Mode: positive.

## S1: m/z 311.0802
(311.0800 100) C12H15N4O4S+ precursor | (245.1030 19) C12H13N4O2+ loss of H2O2S | (218.0227 14) C6H8N3O4S+ loss of C6H7N | (173.0582 4) | (156.0766 94) C6H10N3O2+ | (156.0112 69) C6H6NO2S+ | (155.0687 5) | (108.0442 43) C6H6NO+ | (92.0493 6) C6H6N+ | (68.0497 7)
Result: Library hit: Sulfadimethoxine; C12H14N4O4S; [M+H]+; COc1cc(NS(=O)(=O)c2ccc(N)cc2)nc(OC)n1. The spectrum does not separate it from Sulfadoxine (COc1ncnc(NS(=O)(=O)c2ccc(N)cc2)c1OC). Eluted at 3.6 min.

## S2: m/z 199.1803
(199.1803 100) C11H23N2O+ precursor | (181.1692 6) C11H21N2+ loss of H2O | (117.9596 9) | (100.0755 29) C5H10NO+ loss of C6H13N | (91.0543 25) C7H7+ | (79.8905 4) | (75.9448 5) | (74.0966 91) C4H12N+ | (63.9852 4) | (60.0120 4)
Result: Likely formula C11H22N2O ([M+H]+, ion C11H23N2O+). Likely class: Organic carbonic acids and derivatives. (p = 0.90). Eluted at 3.7 min.
Possible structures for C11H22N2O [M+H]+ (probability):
  3-cyclohexyl-1,1-diethylurea, CCN(CC)C(=O)NC1CCCCC1 0.20
  other 0.80

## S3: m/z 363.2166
(363.2165 85) C21H31O5+ precursor | (327.1952 29) C21H27O3+ loss of 2 H2O | (309.1836 25) C21H25O2+ loss of 3 H2O | (297.1842 14) C20H25O2+ loss of CH6O3 | (269.1898 14) C19H25O+ loss of C2H6O4 | (267.1741 22) C19H23O+ loss of C2H8O4 | (241.1587 14) C17H21O+ | (123.0803 15) C8H11O+ | (121.0647 100) C8H9O+ | (97.0647 24) C6H9O+
Result: [M+H]+ of Hydrocortisone (C21H30O5); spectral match. CC12CCC(=O)C=C1CCC1C2C(O)CC2(C)C1CCC2(O)C(=O)CO. Eluted at 3.8 min.

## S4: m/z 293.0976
(293.0979 11) C10H17N2O8+ precursor | (160.0603 100) C6H10NO4+ (*CCN(CC(=O)O)CC(=O)O) | (132.0653 69) C5H10NO3+ | (114.0548 10) C5H8NO2+ | (86.0601 2) | (74.8787 2) | (51.0218 2)
Result: EDTA, O=C(O)CN(CCN(CC(=O)O)CC(=O)O)CC(=O)O; C10H16N2O8, [M+H]+. No standard was run. (p = 0.94). Eluted at 3.8 min.
Possible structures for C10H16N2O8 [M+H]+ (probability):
  EDTA, O=C(O)CN(CCN(CC(=O)O)CC(=O)O)CC(=O)O 0.94
  other 0.06

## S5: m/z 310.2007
(310.1994 21) C17H28NO4+ precursor | (251.1264 4) | (156.0768 22) | (156.0115 14) | (149.0966 3) | (121.1009 5) C9H13+ | (108.0445 5) C6H6NO+ | (93.0700 5) C7H9+ | (85.0284 100) C4H5O2+ | (80.9480 4)
Result: acylcarnitine; CAR 10:3; C17H27NO4; [M+H]+. Eluted at 3.9 min.

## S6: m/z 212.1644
(212.1641 71) C12H22NO2+ precursor | (184.1696 16) C11H22NO+ loss of CO | (166.1588 100) C11H20N+ loss of CH2O2 | (149.1324 52) C11H17+ loss of CH5NO2 | (121.1009 20) C9H13+ loss of C3H9NO2 | (107.0853 22) C8H11+ | (93.0697 32) C7H9+ | (83.0856 34) C6H11+ | (81.0700 28) C6H9+ | (69.0700 21) C5H9+
Result: Composition C12H22NO2+; not identified further. (p = 1.00). Eluted at 3.9 min.

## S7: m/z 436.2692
(436.2691 100) C24H38NO6+ precursor | (418.2580 12) C24H36NO5+ loss of H2O | (291.2155 6) | (290.2109 84) C18H28NO2+ | (192.9465 3) | (130.1351 2) | (99.0457 2)
Result: Likely formula C24H37NO6 ([M+H]+, ion C24H38NO6+). (p = 0.76). Eluted at 4.0 min.

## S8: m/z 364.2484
(364.2485 100) C21H34NO4+ precursor | (346.2364 20) C21H32NO3+ loss of H2O | (332.2216 16) C20H30NO3+ loss of CH4O | (181.0958 4)
Result: Composition C21H34NO4+; not identified further. (p = 0.97). Eluted at 4.1 min.
Possible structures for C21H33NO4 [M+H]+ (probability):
  Cardiopetalidine, CCN1CC2(C)CCC(O)C34C5CC6CCC(O)(C5C6O)C(O)(CC23)C14 0.13
  COc1cc2c(cc1OCCCO)CCN1CC(CC(C)C)C(O)CC21 0.10
  CCN1CC2(C)CCC(O)C34C5CC6C(O)CC(O)(C(CC23)C14)C5C6O 0.06
  other 0.71

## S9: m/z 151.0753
(151.0753 100) C9H11O2+ precursor | (139.0865 3) | (128.0191 5) | (123.0804 33) C8H11O+ loss of CO | (107.0854 4) C8H11+ loss of CO2 | (105.0696 5) C8H9+ loss of CH2O2 | (100.0244 3) | (95.0856 22) C7H11+ loss of C2O2 | (81.0697 4) C6H9+ loss of C3H2O2 | (67.0546 6) C5H7+ loss of C4H4O2
Result: Composition C9H11O2+; not identified further. (p = 1.00). Eluted at 4.3 min.

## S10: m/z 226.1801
(226.1799 98) C13H24NO2+ precursor | (180.1744 100) C12H22N+ loss of CH2O2 | (163.1479 39) C12H19+ loss of CH5NO2 | (121.1010 18) C9H13+ | (107.0853 27) C8H11+ | (97.1010 20) C7H13+ | (95.0854 28) C7H11+ | (93.0697 14) C7H9+ | (83.0855 31) C6H11+ | (81.0699 33) C6H9+
Result: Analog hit: FA 13:1;O2 | [M+H-H2O]+ | delta -0.9840 | +HN -O. Ion formula C13H24NO2+. Probably O replaced by NH (such as acid to amide); the site is not known. Treat the relationship as a lead only. Eluted at 4.3 min.

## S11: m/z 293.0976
(293.0983 6) C10H17N2O8+ precursor | (274.2167 15) | (240.9015 4) | (216.8370 4) | (160.0603 100) C6H10NO4+ (*CCN(CC(=O)O)CC(=O)O) | (132.0653 64) C5H10NO3+ | (114.0547 5) C5H8NO2+ | (102.0548 4) | (86.0599 8) C4H8NO+ | (60.0116 4)
Result: EDTA, O=C(O)CN(CCN(CC(=O)O)CC(=O)O)CC(=O)O; C10H16N2O8, [M+H]+. No standard was run. Likely class: Carboxylic acids and derivatives. (p = 0.90). Eluted at 4.4 min.
Possible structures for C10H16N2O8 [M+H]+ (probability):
  EDTA, O=C(O)CN(CCN(CC(=O)O)CC(=O)O)CC(=O)O 0.90
  other 0.10

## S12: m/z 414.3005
(414.2998 100) C26H40NO3+ precursor | (339.2677 72) C24H35O+ loss of C2H5NO2 | (321.2572 45) C24H33+ loss of C2H7NO3 | (215.1794 53) C16H23+ | (201.1635 51) C15H21+ | (158.0810 50) C7H12NO3+ | (149.1322 35) C11H17+ | (147.1163 40) C11H15+ | (135.1170 46) C10H15+ | (76.0394 97) C2H6NO2+
Result: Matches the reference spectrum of Glycoursodeoxycholic acid. Formula C26H43NO5, ion [M+H-2H2O]+, structure CC(CCC(=O)NCC(=O)O)C1CCC2C3C(O)CC4CC(O)CCC4(C)C3CCC12C. Could also be glycodeoxycholic acid (CC(CCC(=O)NCC(=O)O)C1CCC2C3CCC4CC(O)CCC4(C)C3CC(O)C12C). Eluted at 4.5 min.

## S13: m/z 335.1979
(335.1968 55) C19H23N6+ precursor | (243.1349 10) C12H15N6+ loss of C7H8 | (106.0730 4) | (105.0698 100) C8H9+
Result: Likely formula C19H22N6 ([M+H]+, ion C19H23N6+). (p = 0.98). Eluted at 4.6 min.
Possible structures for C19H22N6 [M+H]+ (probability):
  2-N,4-N-bis(2-phenylethyl)-1,3,5-triazine-2,4,6-triamine, Nc1nc(NCCc2ccccc2)nc(NCCc2ccccc2)n1 0.05
  Cc1ccccc1CNc1nc(N)nc(NCc2ccccc2C)n1 (in silico) 0.05
  Cc1ccc(CNc2nc(N)nc(NCc3ccc(C)cc3)n2)cc1 (in silico) 0.03
  other 0.87

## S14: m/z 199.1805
(199.1807 38) C11H23N2O+ precursor | (158.1539 42) C9H20NO+ loss of C2H3N | (135.9699 8) | (134.9725 7) | (125.0026 10) | (117.9596 56) | (100.0754 25) C5H10NO+ loss of C6H13N | (91.0536 17) C7H7+ | (75.9450 11) | (74.0966 100) C4H12N+
Result: Composition C11H23N2O+; not identified further. Likely class: Organic carbonic acids and derivatives. (p = 0.96). Eluted at 4.7 min.

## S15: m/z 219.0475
(219.0472 65) C12H11O2S+ precursor | (210.0903 3) | (156.8002 3) | (141.0003 100) C6H5O2S+ (*S(=O)(=O)c1ccccc1) | (105.0450 4) | (95.0491 48) C6H7O+ | (53.0390 61) C4H5+ | (51.0232 4) C4H3+
Result: [M+H]+ of Diphenylsulfone (C12H10O2S); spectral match. O=S(=O)(c1ccccc1)c1ccccc1. Eluted at 4.7 min.

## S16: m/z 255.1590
(255.1590 7) C14H23O4+ precursor | (196.1413 5) | (195.1377 100) C12H19O2+ loss of C2H4O2 | (167.1424 12) C11H19O+ loss of C3H4O3 | (151.1479 14) C11H19+ | (149.1320 15) C11H17+ | (139.0749 17) C8H11O2+ | (137.0958 10) C9H13O+ | (109.1008 18) C8H13+ | (57.0703 9) C4H9+
Result: Likely formula C14H22O4 ([M+H]+, ion C14H23O4+). (p = 0.90). Eluted at 4.8 min.

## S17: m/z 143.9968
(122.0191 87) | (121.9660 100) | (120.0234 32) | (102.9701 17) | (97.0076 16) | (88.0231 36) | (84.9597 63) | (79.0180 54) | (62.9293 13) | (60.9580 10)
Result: Unassigned. Eluted at 4.8 min.

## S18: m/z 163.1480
(163.1479 100) C12H19+ precursor | (140.9727 24) | (140.0297 29) | (121.1008 46) C9H13+ loss of C3H6 | (118.0347 24) | (113.9636 30) | (107.0855 73) C8H11+ loss of C4H8 | (100.0242 40) | (95.0854 29) C7H11+ loss of C5H8 | (93.0698 36) C7H9+ loss of C5H10
Result: Composition C12H19+; not identified further. (p = 0.99). Eluted at 4.9 min.

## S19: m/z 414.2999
(414.3008 100) C26H40NO3+ precursor | (339.2680 55) C24H35O+ loss of C2H5NO2 | (321.2566 44) C24H33+ loss of C2H7NO3 | (215.1795 52) C16H23+ | (201.1630 51) C15H21+ | (189.1631 36) C14H21+ | (175.1483 38) C13H19+ | (158.0815 40) C7H12NO3+ (*C(C)CCC(=O)NCC(=O)O) | (147.1169 40) C11H15+ | (76.0395 94) C2H6NO2+
Result: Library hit: Glycoursodeoxycholic acid; C26H43NO5; [M+H-2H2O]+; CC(CCC(=O)NCC(=O)O)C1CCC2C3C(O)CC4CC(O)CCC4(C)C3CCC12C. Class: Lipids and lipid-like molecules > Steroids and steroid derivatives. Eluted at 5.0 min.

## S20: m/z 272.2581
(272.2579 69) C16H34NO2+ precursor | (255.2509 11) | (254.2474 100) C16H32NO+ loss of H2O | (157.8643 3) | (104.0707 4) C4H10NO2+ | (100.0754 20) C5H10NO+ | (86.0600 11) C4H8NO+ | (58.0656 3) | (57.0704 2)
Result: Likely formula C16H33NO2 ([M+H]+, ion C16H34NO2+). (p = 0.81). Eluted at 5.1 min.
Possible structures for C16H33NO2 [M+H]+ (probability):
  CCCCCCCCCCCCN1CCOC(O)C1 (in silico) 0.11
  other 0.89

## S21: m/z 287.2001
(287.1995 55) C19H27O2+ precursor | (245.1528 28) C16H21O2+ loss of C3H6 | (240.9095 34) | (217.1219 56) C14H17O2+ loss of C5H10 | (205.1223 71) C13H17O2+ loss of C6H10 | (191.1061 100) C12H15O2+ loss of C7H12 | (175.0750 26) C11H11O2+ | (165.0913 55) C10H13O2+ | (163.0753 28) C10H11O2+ | (149.0600 32) C9H9O2+
Result: Composition C19H27O2+; not identified further. Likely class: Prenol lipids. (p = 0.99). Eluted at 5.2 min.

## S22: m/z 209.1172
(209.1170 100) C12H17O3+ precursor | (154.0578 3) | (153.0545 59) C8H9O3+ loss of C4H8 | (149.0595 2) | (143.9965 2) | (139.0388 35) C7H7O3+ loss of C5H10 | (135.0438 20) C8H7O2+ loss of C4H10O | (121.0283 5) C7H5O2+ loss of C5H12O | (84.9597 12) | (57.0703 8) C4H9+
Result: Composition C12H17O3+; not identified further. (p = 1.00). Eluted at 5.2 min.

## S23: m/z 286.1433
(286.1430 59) C17H20NO3+ precursor | (202.0578 6) | (201.0543 100) C12H9O3+ (*C(=O)C=CC=Cc1ccc2c(c1)OCO2) | (173.0593 4) C11H9O2+ (*C=CC=Cc1ccc2c(c1)OCO2) | (171.0439 6) C11H7O2+ | (143.0493 5) C10H7O+ | (135.0438 17) C8H7O2+ | (115.0540 4) C9H7+ | (112.0755 7) C6H10NO+ (*C(=O)N1CCCCC1) | (69.0702 4)
Result: C17H19NO3, seen as [M+H]+. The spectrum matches Piperine, O=C(C=CC=Cc1ccc2c(c1)OCO2)N1CCCCC1 (MSI level 2). Class: Alkaloids and derivatives. Eluted at 5.3 min.

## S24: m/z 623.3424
(575.7615 6) | (377.4126 5) | (273.2205 24) C19H29O+ | (255.2104 100) C19H27+ | (161.1318 6) C12H17+ | (159.1170 11) C12H15+ | (147.1162 10) C11H15+ | (86.9837 4) | (84.9160 4) | (81.0699 5) C6H9+
Result: Likely formula C33H50O11 ([M+H]+, ion C33H51O11+). Likely class: Steroids and steroid derivatives. (p = 0.90). Eluted at 5.4 min.
Possible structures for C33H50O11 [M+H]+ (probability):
  CC1C2C(CC3C4CCC5CC(OC6OC(C(=O)O)C(O)C(O)C6O)CCC5(C)C4CCC32C)OC12CCC(C(=O)O)CO2 (in silico) 0.14
  other 0.86

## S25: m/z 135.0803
(135.0803 10) C9H11O+ precursor | (109.0647 5) C7H9O+ loss of C2H2 | (108.0886 3) | (107.0854 100) C8H11+ loss of CO | (107.0491 2) | (105.0694 9) C8H9+ loss of CH2O | (93.0698 4) | (91.0541 13) C7H7+ loss of C2H4O | (79.0543 6) C6H7+ loss of C3H4O
Result: Composition C9H11O+; not identified further. Likely class: Benzene and substituted derivatives. (p = 1.00). Eluted at 5.5 min.

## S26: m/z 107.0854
(107.0854 98) C8H11+ precursor | (105.0697 47) | (92.0572 4) | (91.0541 100) C7H7+ loss of CH4 | (79.0544 15) C6H7+ loss of C2H4 | (67.0545 5) C5H7+ loss of C3H4 | (65.0388 13) C5H5+ loss of C3H6
Result: Composition C8H11+; not identified further. (p = 1.00). Eluted at 5.5 min.

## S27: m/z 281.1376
(135.0803 100) C9H11O+ | (129.0543 12) C6H9O3+ | (111.0439 14) C6H7O2+ | (107.0854 64) C8H11+ | (91.0390 11) C3H7O3+ | (85.0284 18) C4H5O2+ | (83.0491 15) C5H7O+ | (69.0337 45) C4H5O+ | (61.0288 17) C2H5O2+ | (57.0339 17) C3H5O+
Result: Composition C15H21O5+; not identified further. (p = 1.00). Eluted at 5.6 min.
Possible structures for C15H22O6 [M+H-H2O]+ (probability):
  Cc1ccc(C2OC(CO)C(O)C(C(O)CO)O2)cc1C 0.27
  Cc1ccc(C2OCC(O)C(C(O)C(O)CO)O2)cc1C 0.09
  Cc1ccc(C2OCC(O)C(C(O)C(O)CO)O2)c(C)c1 0.07
  other 0.57

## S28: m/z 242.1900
(242.1901 100) C17H24N+ precursor | (232.2828 4) | (229.8344 4) | (214.1589 15) C15H20N+ loss of C2H4 | (200.1429 22) C14H18N+ loss of C3H6 | (184.1119 7) C13H14N+ loss of C4H10 | (172.1113 4) C12H14N+ loss of C5H10 | (135.0682 4) | (82.9352 4)
Result: Composition C17H24N+; not identified further. (p = 0.99). Eluted at 5.8 min.

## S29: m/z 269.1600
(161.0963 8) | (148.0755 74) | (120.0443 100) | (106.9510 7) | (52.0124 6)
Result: No annotation. Eluted at 5.9 min.

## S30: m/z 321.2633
(299.0623 4) | (195.1232 7) C8H19O5+ | (133.0858 26) | (107.8765 3) | (107.0701 6) C4H11O3+ | (89.0596 100) | (85.1013 26) C6H13+ | (71.0857 33) C5H11+ | (57.0702 19) C4H9+
Result: Likely formula C17H36O5 ([M+H]+, ion C17H37O5+). Likely class: Organooxygen compounds. (p = 0.99). Eluted at 5.9 min.
Possible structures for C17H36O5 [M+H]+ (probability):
  2-[2-[2-(2-nonoxyethoxy)ethoxy]ethoxy]ethanol, CCCCCCCCCOCCOCCOCCOCCO 0.30
  2-[2-[2-[2-(7-methyloctoxy)ethoxy]ethoxy]ethoxy]ethanol, CC(C)CCCCCCOCCOCCOCCOCCO 0.04
  other 0.66

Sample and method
Source: Homo sapiens
Instrument: Q Exactive
Preparation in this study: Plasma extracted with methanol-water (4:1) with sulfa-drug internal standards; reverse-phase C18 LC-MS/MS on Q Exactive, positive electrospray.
Sample metadata: time: Visit1; sampling clock time: 8:05; extract: methanol-water (4:1); method: C18 positive mode Q Exactive; material: blood plasma; clinical group: healthy baseline
Study: ONR Primary - Human-Plasma
MassIVE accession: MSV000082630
